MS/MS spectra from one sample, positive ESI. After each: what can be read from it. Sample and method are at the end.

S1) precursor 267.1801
59.050 (63, C3H7O+), 84.960 (5), 87.044 (6, C4H7O2+ (C8H20O4 lost)), 89.060 (100, C4H9O2+ (C8H18O4 lost)), 103.075 (15, C5H11O2+ (C7H16O4 lost)), 133.086 (27, C6H13O3+ (C6H14O3 lost)), 147.101 (7, C7H15O3+ (C5H12O3 lost)), 220.885 (4), 244.884 (6)
What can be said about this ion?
Ion C12H27O6+, likely [M+H]+ of C12H26O6; structure open. Class: Organooxygen compounds. Observed at 147 s.
Ranked candidates for C12H26O6 [M+H]+: CC(O)COCCOCCOCCOCC(C)O: 0.08; CC(CO)OCCOCCOCCOC(C)CO: 0.05; OCCCOCCOCCOCCOCCCO: 0.05; CC(CO)OCC(C)OCCOCCOCCO (in silico): 0.04; CC(O)COC(C)COCCOCCOCCO (in silico): 0.03; other: 0.75

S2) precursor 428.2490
69.034 (29, C4H5O+), 73.029 (7, C3H5O2+), 83.049 (12, C5H7O+), 87.044 (50, C4H7O2+), 89.060 (100, C4H9O2+), 95.049 (8, C6H7O+), 99.044 (39, C5H7O2+), 107.070 (9, C4H11O3+), 111.044 (39, C6H7O2+), 125.060 (11, C7H9O2+), 129.054 (8, C6H9O3+), 131.070 (12, C6H11O3+), 133.086 (50, C6H13O3+), 155.070 (30, C8H11O3+), 177.112 (11, C8H17O4+), 261.133 (14), 411.223 (58, C18H35O10+ (NH3 lost)), 412.227 (9)
Annotation?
Ion C18H38NO10+, likely [M+NH4]+ of C18H34O10; structure open. Observed at 146 s.

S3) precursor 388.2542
89.060 (100, C4H9O2+), 133.086 (62, C6H13O3+), 177.112 (17, C8H17O4+), 371.228 (15, C16H35O9+ (NH3 lost))
Identity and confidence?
C16H34O9, seen as [M+NH4]+; assigned to Octaethylene glycol, OCCOCCOCCOCCOCCOCCOCCOCCO. Observed at 148 s.
Ranked candidates for C16H34O9 [M+NH4]+: Octaethylene glycol, OCCOCCOCCOCCOCCOCCOCCOCCO: 0.90; other: 0.10

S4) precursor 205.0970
121.958 (7), 123.955 (21), 139.982 (31), 140.982 (7), 141.978 (17), 145.076 (4, C9H9N2+ (C2H4O2 lost)), 146.060 (4, C9H8NO+ (C2H5NO lost)), 173.071 (100, C10H9N2O+ (CH4O lost)), 188.071 (4, C11H10NO2+ (NH3 lost)), 205.097 (76, precursor)
Best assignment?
Ion C11H13N2O2+, likely [M+H]+ of C11H12N2O2; structure open. Observed at 137 s.
Ranked candidates for C11H12N2O2 [M+H]+: 2-(dimethoxymethyl)-1,8-naphthyridine, COC(OC)c1ccc2cccnc2n1: 0.13; methyl 4-amino-1-methylindole-5-carboxylate, COC(=O)c1ccc2c(ccn2C)c1N: 0.05; 2-(dimethoxymethyl)-1,6-naphthyridine, COC(OC)c1ccc2cnccc2n1: 0.05; other: 0.77

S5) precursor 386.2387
87.044 (27, C4H7O2+), 89.060 (77, C4H9O2+), 103.039 (100, C4H7O3+), 131.070 (16, C6H11O3+), 133.086 (74, C6H13O3+), 147.065 (21, C6H11O4+), 175.097 (7, C8H15O4+), 177.112 (15, C8H17O4+), 191.092 (4, C8H15O5+ (C8H21NO4 lost)), 207.122 (4, C9H19O5+ (C7H17NO4 lost)), 207.827 (5), 226.048 (4), 235.119 (7), 295.176 (5, C13H27O7+ (C3H9NO2 lost)), 341.181 (44, C14H29O9+ (C2H7N lost)), 386.240 (5, precursor)
Identity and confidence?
Ion C16H36NO9+, likely [M+NH4]+ of C16H32O9; structure open. Observed at 138 s.
Ranked candidates for C16H32O9 [M+NH4]+: CCOC(=O)COCCOCCOCCOCCOCCOCCO: 0.14; other: 0.86

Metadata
Organism: Mus musculus
Instrument: Q Exactive
Strain: C57BL/6N
Method: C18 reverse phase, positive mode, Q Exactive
Material: serum
Treatment: sleep deprivation
Extract: methanol-water (4:1)
Study: ONR Primary - plasma
